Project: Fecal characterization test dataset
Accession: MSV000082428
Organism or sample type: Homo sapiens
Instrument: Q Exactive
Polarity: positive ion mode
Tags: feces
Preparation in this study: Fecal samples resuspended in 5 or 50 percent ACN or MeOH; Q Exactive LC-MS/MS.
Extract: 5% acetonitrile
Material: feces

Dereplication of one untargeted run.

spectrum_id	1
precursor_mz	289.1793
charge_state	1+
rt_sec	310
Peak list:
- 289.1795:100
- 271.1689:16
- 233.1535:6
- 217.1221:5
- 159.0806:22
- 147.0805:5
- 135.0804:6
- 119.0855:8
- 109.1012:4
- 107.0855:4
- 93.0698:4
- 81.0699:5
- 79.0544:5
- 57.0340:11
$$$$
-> The ion is C18H25O3+. (p = 1.00).
Peaks: 289.1795 C18H25O3+ precursor; 271.1689 C18H23O2+ (loss of H2O); 233.1535 C15H21O2+ (loss of C3H4O); 217.1221 C14H17O2+ (loss of C4H8O); 159.0806 C11H11O+; 147.0805 C10H11O+; 135.0804 C9H11O+; 119.0855 C9H11+; 109.1012 C8H13+; 107.0855 C8H11+; 93.0698 C7H9+; 81.0699 C6H9+; 79.0544 C6H7+; 57.0340 C3H5O+

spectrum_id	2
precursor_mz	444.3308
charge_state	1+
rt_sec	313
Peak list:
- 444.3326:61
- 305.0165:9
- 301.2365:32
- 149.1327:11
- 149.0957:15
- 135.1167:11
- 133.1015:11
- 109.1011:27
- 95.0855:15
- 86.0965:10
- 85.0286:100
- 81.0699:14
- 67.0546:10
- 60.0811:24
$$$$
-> acylcarnitine; CAR 17:1;O2; C24H45NO6; [M+H]+.
Peaks: 444.3326 C24H46NO6+ precursor; 301.2365 C17H33O4+; 149.1327 C11H17+; 149.0957 C10H13O+; 135.1167 C10H15+; 133.1015 C10H13+; 109.1011 C8H13+; 95.0855 C7H11+; 86.0965 C5H12N+; 85.0286 C4H5O2+; 81.0699 C6H9+; 67.0546 C5H7+; 60.0811 C3H10N+

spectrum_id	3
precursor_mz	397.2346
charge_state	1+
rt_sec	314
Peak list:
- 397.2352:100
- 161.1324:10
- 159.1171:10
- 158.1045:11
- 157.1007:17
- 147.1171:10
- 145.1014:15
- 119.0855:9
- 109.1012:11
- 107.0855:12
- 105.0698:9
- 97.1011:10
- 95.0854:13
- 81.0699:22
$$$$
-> Likely formula C23H34O4 ([M+Na]+, ion C23H34NaO4+). (p = 0.96).
Peaks: 397.2352 C23H34NaO4+ precursor; 161.1324 C12H17+; 159.1171 C12H15+; 157.1007 C12H13+; 147.1171 C11H15+; 145.1014 C11H13+; 119.0855 C9H11+; 109.1012 C8H13+; 107.0855 C8H11+; 105.0698 C8H9+; 97.1011 C7H13+; 95.0854 C7H11+; 81.0699 C6H9+
Chance of each structure for C23H34O4 [M+Na]+: 0.22 Androstenediol diacetate, CC(=O)OC1CCC2(C)C(=CCC3C2CCC2(C)C(OC(C)=O)CCC32)C1; 0.04 CC(=O)OC1CCC2C3CC(OC(C)=O)C45CC4CCC5(C)C3CCC12C; 0.03 21-acetoxypregnenolone, CC(=O)OCC(=O)C1CCC2C3CC=C4CC(O)CCC4(C)C3CCC12C; 0.71 something else

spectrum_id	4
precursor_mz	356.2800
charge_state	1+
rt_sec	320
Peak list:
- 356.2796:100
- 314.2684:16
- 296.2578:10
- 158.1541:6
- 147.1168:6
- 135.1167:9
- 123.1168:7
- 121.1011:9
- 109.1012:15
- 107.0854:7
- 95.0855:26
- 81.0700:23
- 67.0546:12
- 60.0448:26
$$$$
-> The ion is C20H38NO4+. (p = 1.00).
Peaks: 356.2796 C20H38NO4+ precursor; 314.2684 C18H36NO3+ (loss of C2H2O); 296.2578 C18H34NO2+ (loss of C2H4O2); 158.1541 C9H20NO+; 147.1168 C11H15+; 135.1167 C10H15+; 123.1168 C9H15+; 121.1011 C9H13+; 109.1012 C8H13+; 107.0854 C8H11+; 95.0855 C7H11+; 81.0700 C6H9+; 67.0546 C5H7+; 60.0448 C2H6NO+

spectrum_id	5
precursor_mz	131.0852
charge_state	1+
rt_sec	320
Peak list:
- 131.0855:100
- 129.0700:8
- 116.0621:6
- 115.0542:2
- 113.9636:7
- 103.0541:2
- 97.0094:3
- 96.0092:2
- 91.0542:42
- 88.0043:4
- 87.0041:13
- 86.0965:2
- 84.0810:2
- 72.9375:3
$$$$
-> The ion is C10H11+. (p = 0.94).
Peaks: 131.0855 C10H11+ precursor; 116.0621 C9H8+•; 115.0542 C9H7+ (loss of CH4); 103.0541 C8H7+ (loss of C2H4); 91.0542 C7H7+ (loss of C3H4)

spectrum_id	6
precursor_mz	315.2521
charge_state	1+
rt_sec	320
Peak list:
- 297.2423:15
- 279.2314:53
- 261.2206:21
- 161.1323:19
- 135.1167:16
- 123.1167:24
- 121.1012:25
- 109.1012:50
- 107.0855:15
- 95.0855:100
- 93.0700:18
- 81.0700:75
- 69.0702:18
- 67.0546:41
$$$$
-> Likely formula C18H34O4 ([M+H]+, ion C18H35O4+). (p = 0.80).
Peaks: 297.2423 C18H33O3+ (loss of H2O); 279.2314 C18H31O2+ (loss of 2 H2O); 261.2206 C18H29O+ (loss of 3 H2O); 161.1323 C12H17+; 135.1167 C10H15+; 123.1167 C9H15+; 121.1012 C9H13+; 109.1012 C8H13+; 107.0855 C8H11+; 95.0855 C7H11+; 93.0700 C7H9+; 81.0700 C6H9+; 69.0702 C5H9+; 67.0546 C5H7+
Chance of each structure for C18H34O4 [M+H]+: 0.10 18-hydroxy-(9,10)-epoxy-octadecanoate, O=C(O)CCCCCCCC1OC1CCCCCCCCO; 0.90 something else

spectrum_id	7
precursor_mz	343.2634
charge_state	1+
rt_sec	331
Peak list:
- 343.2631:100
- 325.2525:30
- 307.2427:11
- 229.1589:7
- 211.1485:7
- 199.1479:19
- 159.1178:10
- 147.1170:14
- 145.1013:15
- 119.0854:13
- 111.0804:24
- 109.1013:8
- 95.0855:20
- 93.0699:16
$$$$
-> The ion is C23H35O2+. (p = 1.00).
Peaks: 343.2631 C23H35O2+ precursor; 325.2525 C23H33O+ (loss of H2O); 307.2427 C23H31+ (loss of 2 H2O); 229.1589 C16H21O+; 211.1485 C16H19+; 199.1479 C15H19+; 159.1178 C12H15+; 147.1170 C11H15+; 145.1013 C11H13+; 119.0854 C9H11+; 111.0804 C7H11O+; 109.1013 C8H13+; 95.0855 C7H11+; 93.0699 C7H9+

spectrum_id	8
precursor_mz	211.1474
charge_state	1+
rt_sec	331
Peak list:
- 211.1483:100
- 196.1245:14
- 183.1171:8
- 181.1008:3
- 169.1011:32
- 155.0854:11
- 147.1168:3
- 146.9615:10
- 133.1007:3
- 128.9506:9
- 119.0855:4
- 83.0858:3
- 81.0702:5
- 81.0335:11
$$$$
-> The ion is C16H19+. May be an in-source fragment. (p = 0.98).
Peaks: 211.1483 C16H19+ precursor; 196.1245 C15H16+•; 183.1171 C14H15+ (loss of C2H4); 181.1008 C14H13+ (loss of C2H6); 169.1011 C13H13+ (loss of C3H6); 155.0854 C12H11+ (loss of C4H8); 147.1168 C11H15+ (loss of C5H4); 133.1007 C10H13+ (loss of C6H6); 119.0855 C9H11+ (loss of C7H8); 83.0858 C6H11+; 81.0702 C6H9+

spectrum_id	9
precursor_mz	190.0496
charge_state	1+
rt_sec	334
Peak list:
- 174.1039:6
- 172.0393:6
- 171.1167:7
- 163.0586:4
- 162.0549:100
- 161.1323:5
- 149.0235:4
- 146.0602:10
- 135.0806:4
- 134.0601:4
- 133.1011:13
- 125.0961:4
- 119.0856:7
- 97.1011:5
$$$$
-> Likely formula C10H7NO3 ([M+H]+, ion C10H8NO3+). (p = 0.93).
Peaks: 172.0393 C10H6NO2+ (loss of H2O); 162.0549 C9H8NO2+ (loss of CO); 149.0235 C8H5O3+ (loss of C2H3N); 146.0602 C9H8NO+ (loss of CO2); 134.0601 C8H8NO+ (loss of C2O2)
Chance of each structure for C10H7NO3 [M+H]+: 0.09 Kynurenic acid, O=C(O)c1cc(=O)c2ccccc2[nH]1; 0.09 8-hydroxy-2-quinolinecarboxylic acid, O=C(O)c1ccc2cccc(O)c2n1; 0.82 something else

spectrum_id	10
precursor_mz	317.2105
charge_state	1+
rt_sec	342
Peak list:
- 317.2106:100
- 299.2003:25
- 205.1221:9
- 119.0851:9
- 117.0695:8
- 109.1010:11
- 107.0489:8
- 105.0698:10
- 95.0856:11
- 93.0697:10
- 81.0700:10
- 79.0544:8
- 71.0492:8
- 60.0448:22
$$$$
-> The ion is C20H29O3+. (p = 1.00).
Peaks: 317.2106 C20H29O3+ precursor; 299.2003 C20H27O2+ (loss of H2O); 205.1221 C13H17O2+; 119.0851 C9H11+; 117.0695 C9H9+; 109.1010 C8H13+; 107.0489 C7H7O+; 105.0698 C8H9+; 95.0856 C7H11+; 93.0697 C7H9+; 81.0700 C6H9+; 79.0544 C6H7+; 71.0492 C4H7O+

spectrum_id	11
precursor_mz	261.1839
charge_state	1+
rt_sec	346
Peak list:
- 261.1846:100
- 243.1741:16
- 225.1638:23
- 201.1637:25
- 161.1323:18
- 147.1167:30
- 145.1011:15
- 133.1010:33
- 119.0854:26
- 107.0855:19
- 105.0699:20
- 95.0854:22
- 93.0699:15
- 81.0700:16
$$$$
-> The ion is C17H25O2+. May be an in-source fragment. (p = 1.00).
Peaks: 261.1846 C17H25O2+ precursor; 243.1741 C17H23O+ (loss of H2O); 225.1638 C17H21+ (loss of 2 H2O); 201.1637 C15H21+ (loss of C2H4O2); 161.1323 C12H17+; 147.1167 C11H15+; 145.1011 C11H13+; 133.1010 C10H13+; 119.0854 C9H11+; 107.0855 C8H11+; 105.0699 C8H9+; 95.0854 C7H11+; 93.0699 C7H9+; 81.0700 C6H9+

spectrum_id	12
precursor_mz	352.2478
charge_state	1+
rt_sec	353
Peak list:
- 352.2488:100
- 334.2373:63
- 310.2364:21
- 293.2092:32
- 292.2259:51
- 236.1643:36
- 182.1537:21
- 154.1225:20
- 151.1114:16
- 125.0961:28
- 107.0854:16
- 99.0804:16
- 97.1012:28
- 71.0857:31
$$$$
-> The ion is C20H34NO4+. (p = 0.99).
Peaks: 352.2488 C20H34NO4+ precursor; 334.2373 C20H32NO3+ (loss of H2O); 310.2364 C18H32NO3+ (loss of C2H2O); 292.2259 C18H30NO2+ (loss of C2H4O2); 236.1643 C14H22NO2+; 182.1537 C11H20NO+; 154.1225 C9H16NO+; 151.1114 C10H15O+; 125.0961 C8H13O+; 107.0854 C8H11+; 99.0804 C6H11O+; 97.1012 C7H13+; 71.0857 C5H11+

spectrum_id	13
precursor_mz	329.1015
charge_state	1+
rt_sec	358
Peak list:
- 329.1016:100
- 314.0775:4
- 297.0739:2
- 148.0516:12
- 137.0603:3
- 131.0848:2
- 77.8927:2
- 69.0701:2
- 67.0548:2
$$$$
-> Likely formula C18H16O6 ([M+H]+, ion C18H17O6+). (p = 0.96).
Peaks: 329.1016 C18H17O6+ precursor; 314.0775 C17H14O6+•; 148.0516 C9H8O2+•; 137.0603 C8H9O2+; 131.0848 C10H11+; 69.0701 C5H9+; 67.0548 C5H7+

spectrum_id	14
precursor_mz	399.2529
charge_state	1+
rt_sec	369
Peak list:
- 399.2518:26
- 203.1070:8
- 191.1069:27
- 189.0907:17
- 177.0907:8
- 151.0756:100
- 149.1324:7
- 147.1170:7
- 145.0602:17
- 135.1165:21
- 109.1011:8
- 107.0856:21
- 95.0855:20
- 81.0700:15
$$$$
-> The ion is C25H35O4+. Likely class: Prenol lipids. (p = 1.00).
Peaks: 399.2518 C25H35O4+ precursor; 203.1070 C13H15O2+; 191.1069 C12H15O2+; 189.0907 C12H13O2+; 177.0907 C11H13O2+; 151.0756 C9H11O2+; 149.1324 C11H17+; 147.1170 C11H15+; 135.1165 C10H15+; 109.1011 C8H13+; 107.0856 C8H11+; 95.0855 C7H11+; 81.0700 C6H9+

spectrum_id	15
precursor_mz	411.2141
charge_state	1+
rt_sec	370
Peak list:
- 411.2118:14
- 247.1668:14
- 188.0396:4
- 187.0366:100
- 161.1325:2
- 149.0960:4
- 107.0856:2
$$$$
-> Likely formula C23H32O5 ([M+Na]+, ion C23H32NaO5+). (p = 0.97).
Peaks: 411.2118 C23H32NaO5+ precursor; 247.1668 C14H24NaO2+; 187.0366 C9H8NaO3+

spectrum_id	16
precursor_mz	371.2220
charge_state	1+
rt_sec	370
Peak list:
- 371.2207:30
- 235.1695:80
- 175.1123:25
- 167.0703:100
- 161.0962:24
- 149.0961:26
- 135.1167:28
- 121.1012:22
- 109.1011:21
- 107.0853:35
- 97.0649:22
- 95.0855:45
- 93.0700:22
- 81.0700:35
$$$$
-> Ion formula probably C23H31O4+. (p = 0.84).
Peaks: 371.2207 C23H31O4+ precursor; 235.1695 C15H23O2+; 175.1123 C12H15O+; 167.0703 C9H11O3+; 161.0962 C11H13O+; 149.0961 C10H13O+; 135.1167 C10H15+; 121.1012 C9H13+; 109.1011 C8H13+; 107.0853 C8H11+; 97.0649 C6H9O+; 95.0855 C7H11+; 93.0700 C7H9+; 81.0700 C6H9+

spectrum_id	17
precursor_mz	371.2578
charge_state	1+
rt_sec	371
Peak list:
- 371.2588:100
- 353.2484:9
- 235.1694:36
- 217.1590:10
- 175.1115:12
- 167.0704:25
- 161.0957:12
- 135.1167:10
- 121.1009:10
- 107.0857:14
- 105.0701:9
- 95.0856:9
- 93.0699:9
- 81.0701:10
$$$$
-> C24H34O3, [M+H]+: CC(CCC(=O)O)C1CCC2C3=CC=C4CC(=O)CCC4(C)C3CCC21C or an isomer (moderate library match).
Peaks: 371.2588 C24H35O3+ precursor; 353.2484 C24H33O2+ (loss of H2O); 235.1694 C15H23O2+; 217.1590 C15H21O+; 175.1115 C12H15O+; 161.0957 C11H13O+; 135.1167 C10H15+; 121.1009 C9H13+; 107.0857 C8H11+; 105.0701 C8H9+; 95.0856 C7H11+

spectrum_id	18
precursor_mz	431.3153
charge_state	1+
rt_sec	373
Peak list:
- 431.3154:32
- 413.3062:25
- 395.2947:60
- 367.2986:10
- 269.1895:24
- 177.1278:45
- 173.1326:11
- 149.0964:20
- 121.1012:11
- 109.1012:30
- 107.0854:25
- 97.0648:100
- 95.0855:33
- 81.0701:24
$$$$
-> [M+H]+ of C27H42O4; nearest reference CC(CCCC(C)C1CCC2C3C(O)CC4=CC(=O)CCC4(C)C3CCC12C)C(=O)O, or a close isomer. Could also be CC(CCCC(C)C1CCC2C3C(O)C=C4CC(=O)CCC4(C)C3CCC12C)C(=O)O.
Peaks: 431.3154 C27H43O4+ precursor; 413.3062 C27H41O3+ (loss of H2O); 395.2947 C27H39O2+ (loss of 2 H2O); 367.2986 C26H39O+ (loss of CH2O2 + H2O); 269.1895 C19H25O+; 177.1278 C12H17O+; 173.1326 C13H17+; 149.0964 C10H13O+; 121.1012 C9H13+; 109.1012 C8H13+; 107.0854 C8H11+; 97.0648 C6H9O+; 95.0855 C7H11+; 81.0701 C6H9+

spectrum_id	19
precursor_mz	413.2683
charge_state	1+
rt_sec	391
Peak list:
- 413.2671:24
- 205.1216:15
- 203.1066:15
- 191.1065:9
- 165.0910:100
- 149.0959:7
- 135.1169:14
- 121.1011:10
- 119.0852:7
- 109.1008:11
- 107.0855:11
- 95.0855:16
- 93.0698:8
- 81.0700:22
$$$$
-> Ion formula probably C26H37O4+. (p = 0.89).
Peaks: 413.2671 C26H37O4+ precursor; 205.1216 C13H17O2+; 203.1066 C13H15O2+; 191.1065 C12H15O2+; 165.0910 C10H13O2+; 149.0959 C10H13O+; 135.1169 C10H15+; 121.1011 C9H13+; 119.0852 C9H11+; 109.1008 C8H13+; 107.0855 C8H11+; 95.0855 C7H11+; 93.0698 C7H9+; 81.0700 C6H9+

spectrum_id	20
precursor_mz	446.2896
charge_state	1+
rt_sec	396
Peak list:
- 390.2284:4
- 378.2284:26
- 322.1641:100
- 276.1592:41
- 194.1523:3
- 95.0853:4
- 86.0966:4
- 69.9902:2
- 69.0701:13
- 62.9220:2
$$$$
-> Precursor ion composition C26H40NO5+; no structure assigned.
Peaks: 390.2284 C22H32NO5+ (loss of C4H8); 378.2284 C21H32NO5+ (loss of C5H8); 322.1641 C17H24NO5+; 276.1592 C16H22NO3+; 86.0966 C5H12N+; 69.0701 C5H9+

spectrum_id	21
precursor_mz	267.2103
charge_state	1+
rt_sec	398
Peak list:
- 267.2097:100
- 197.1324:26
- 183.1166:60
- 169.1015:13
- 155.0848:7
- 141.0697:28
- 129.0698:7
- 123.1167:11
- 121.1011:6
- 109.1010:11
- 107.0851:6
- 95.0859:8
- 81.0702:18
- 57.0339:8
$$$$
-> The ion is C20H27+. (p = 0.98).
Peaks: 267.2097 C20H27+ precursor; 197.1324 C15H17+ (loss of C5H10); 183.1166 C14H15+ (loss of C6H12); 169.1015 C13H13+ (loss of C7H14); 155.0848 C12H11+; 141.0697 C11H9+; 129.0698 C10H9+; 123.1167 C9H15+; 121.1011 C9H13+; 109.1010 C8H13+; 107.0851 C8H11+; 95.0859 C7H11+; 81.0702 C6H9+

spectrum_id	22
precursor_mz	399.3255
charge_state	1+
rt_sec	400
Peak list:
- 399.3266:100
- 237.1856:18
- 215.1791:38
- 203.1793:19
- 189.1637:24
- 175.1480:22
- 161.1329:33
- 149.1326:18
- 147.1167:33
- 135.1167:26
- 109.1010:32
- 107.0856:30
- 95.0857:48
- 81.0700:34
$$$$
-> The ion is C27H43O2+. (p = 1.00).
Peaks: 399.3266 C27H43O2+ precursor; 237.1856 C15H25O2+; 215.1791 C16H23+; 203.1793 C15H23+; 189.1637 C14H21+; 175.1480 C13H19+; 161.1329 C12H17+; 149.1326 C11H17+; 147.1167 C11H15+; 135.1167 C10H15+; 109.1010 C8H13+; 107.0856 C8H11+; 95.0857 C7H11+; 81.0700 C6H9+
Chance of each structure: 0.07 3-hydroxy-5-cholestenoic acid, CC(CCCC(C)C1CCC2C3CC=C4CC(O)CCC4(C)C3CCC12C)C(=O)O as [M+H-H2O]+; 0.06 3beta,7beta-Dihydroxy-5beta-cholestan-26-oic acid, CC(CCCC(C)C1CCC2C3C(O)CC4CC(O)CCC4(C)C3CCC12C)C(=O)O as [M+H-2H2O]+; 0.87 something else

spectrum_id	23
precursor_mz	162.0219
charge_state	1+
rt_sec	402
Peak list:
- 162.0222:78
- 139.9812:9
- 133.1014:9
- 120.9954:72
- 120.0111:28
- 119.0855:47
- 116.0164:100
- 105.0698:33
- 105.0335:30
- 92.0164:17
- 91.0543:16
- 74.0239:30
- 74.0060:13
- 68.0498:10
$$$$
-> The ion is C5H8NO3S+. (p = 0.99).
Peaks: 162.0222 C5H8NO3S+ precursor; 120.9954 C3H5O3S+ (loss of C2H3N); 120.0111 C3H6NO2S+ (loss of C2H2O); 116.0164 C4H6NOS+ (loss of CH2O2); 92.0164 C2H6NOS+ (loss of C3H2O2); 74.0239 C2H4NO2+ (loss of C3H4OS); 74.0060 C2H4NS+ (loss of C3H4O3); 68.0498 C4H6N+ (loss of CH2O3S)

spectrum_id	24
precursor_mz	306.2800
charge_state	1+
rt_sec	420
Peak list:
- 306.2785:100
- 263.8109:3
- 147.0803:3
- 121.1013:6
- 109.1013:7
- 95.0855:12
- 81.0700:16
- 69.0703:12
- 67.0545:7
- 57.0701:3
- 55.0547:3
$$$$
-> The ion is C20H36NO+. (p = 0.99).
Peaks: 306.2785 C20H36NO+ precursor; 147.0803 C10H11O+; 121.1013 C9H13+; 109.1013 C8H13+; 95.0855 C7H11+; 81.0700 C6H9+; 69.0703 C5H9+; 67.0545 C5H7+; 57.0701 C4H9+; 55.0547 C4H7+

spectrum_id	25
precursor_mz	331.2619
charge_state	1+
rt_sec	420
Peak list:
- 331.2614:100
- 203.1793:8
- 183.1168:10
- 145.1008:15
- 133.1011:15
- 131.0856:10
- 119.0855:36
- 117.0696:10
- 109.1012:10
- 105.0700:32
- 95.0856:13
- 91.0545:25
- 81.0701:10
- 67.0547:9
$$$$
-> The ion is C22H35O2+. (p = 1.00).
Peaks: 331.2614 C22H35O2+ precursor; 203.1793 C15H23+; 145.1008 C11H13+; 133.1011 C10H13+; 131.0856 C10H11+; 119.0855 C9H11+; 117.0696 C9H9+; 109.1012 C8H13+; 105.0700 C8H9+; 95.0856 C7H11+; 91.0545 C7H7+; 81.0701 C6H9+; 67.0547 C5H7+

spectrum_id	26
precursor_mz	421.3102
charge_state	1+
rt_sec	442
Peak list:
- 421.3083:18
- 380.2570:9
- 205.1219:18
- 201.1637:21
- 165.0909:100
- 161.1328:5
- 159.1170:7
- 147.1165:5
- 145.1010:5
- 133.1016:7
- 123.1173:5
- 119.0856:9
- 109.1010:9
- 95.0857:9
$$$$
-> The ion is C29H41O2+. (p = 0.92).
Peaks: 421.3083 C29H41O2+ precursor; 205.1219 C13H17O2+; 201.1637 C15H21+; 165.0909 C10H13O2+; 161.1328 C12H17+; 159.1170 C12H15+; 147.1165 C11H15+; 145.1010 C11H13+; 133.1016 C10H13+; 123.1173 C9H15+; 119.0856 C9H11+; 109.1010 C8H13+; 95.0857 C7H11+

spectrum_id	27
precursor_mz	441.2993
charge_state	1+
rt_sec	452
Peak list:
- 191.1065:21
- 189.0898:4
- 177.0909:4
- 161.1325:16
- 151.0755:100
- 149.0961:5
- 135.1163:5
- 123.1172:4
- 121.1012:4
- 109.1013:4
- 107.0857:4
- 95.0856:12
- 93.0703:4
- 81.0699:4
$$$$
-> The ion is C28H41O4+. (p = 1.00).
Peaks: 191.1065 C12H15O2+; 161.1325 C12H17+; 151.0755 C9H11O2+; 149.0961 C10H13O+; 135.1163 C10H15+; 121.1012 C9H13+; 107.0857 C8H11+; 95.0856 C7H11+; 81.0699 C6H9+

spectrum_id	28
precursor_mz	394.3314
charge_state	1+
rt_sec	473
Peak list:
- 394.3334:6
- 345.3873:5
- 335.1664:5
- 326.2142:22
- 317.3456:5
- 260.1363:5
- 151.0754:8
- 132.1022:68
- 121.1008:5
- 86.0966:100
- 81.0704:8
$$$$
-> [M+H]+ of C24H43NO3. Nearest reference: FA 18:2 amide of leucine; the fit is partial. Double-bond position and branching are not determined.
Peaks: 394.3334 C24H44NO3+ precursor; 132.1022 C6H14NO2+; 86.0966 C5H12N+; 81.0704 C6H9+

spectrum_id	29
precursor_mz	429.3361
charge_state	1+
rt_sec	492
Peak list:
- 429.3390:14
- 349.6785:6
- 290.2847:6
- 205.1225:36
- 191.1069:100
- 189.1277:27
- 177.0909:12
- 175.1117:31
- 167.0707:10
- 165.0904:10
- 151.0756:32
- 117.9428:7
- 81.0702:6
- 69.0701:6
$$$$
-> The ion is C28H45O3+. (p = 1.00).
Peaks: 429.3390 C28H45O3+ precursor; 205.1225 C13H17O2+; 191.1069 C12H15O2+; 189.1277 C13H17O+; 177.0909 C11H13O2+; 175.1117 C12H15O+; 167.0707 C9H11O3+; 165.0904 C10H13O2+; 151.0756 C9H11O2+; 81.0702 C6H9+; 69.0701 C5H9+

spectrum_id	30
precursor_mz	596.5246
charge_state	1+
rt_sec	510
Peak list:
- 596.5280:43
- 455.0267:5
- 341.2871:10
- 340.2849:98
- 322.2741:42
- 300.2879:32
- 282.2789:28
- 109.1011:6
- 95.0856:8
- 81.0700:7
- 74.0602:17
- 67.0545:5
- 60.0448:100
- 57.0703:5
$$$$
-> The ion is C36H70NO5+. (p = 0.91).
Peaks: 596.5280 C36H70NO5+ precursor; 340.2849 C20H38NO3+; 322.2741 C20H36NO2+; 282.2789 C18H36NO+; 109.1011 C8H13+; 95.0856 C7H11+; 81.0700 C6H9+; 74.0602 C3H8NO+; 67.0545 C5H7+; 60.0448 C2H6NO+; 57.0703 C4H9+
